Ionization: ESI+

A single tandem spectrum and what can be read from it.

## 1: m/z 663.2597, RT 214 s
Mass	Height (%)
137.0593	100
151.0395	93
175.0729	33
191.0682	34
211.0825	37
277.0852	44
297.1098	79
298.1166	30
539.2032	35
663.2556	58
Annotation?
Level 4: C28H33F3N10O6 | [M+H]+.
Peaks: 663.2556 = C28H34F3N10O6+ precursor; 137.0593 = C8H9O2+
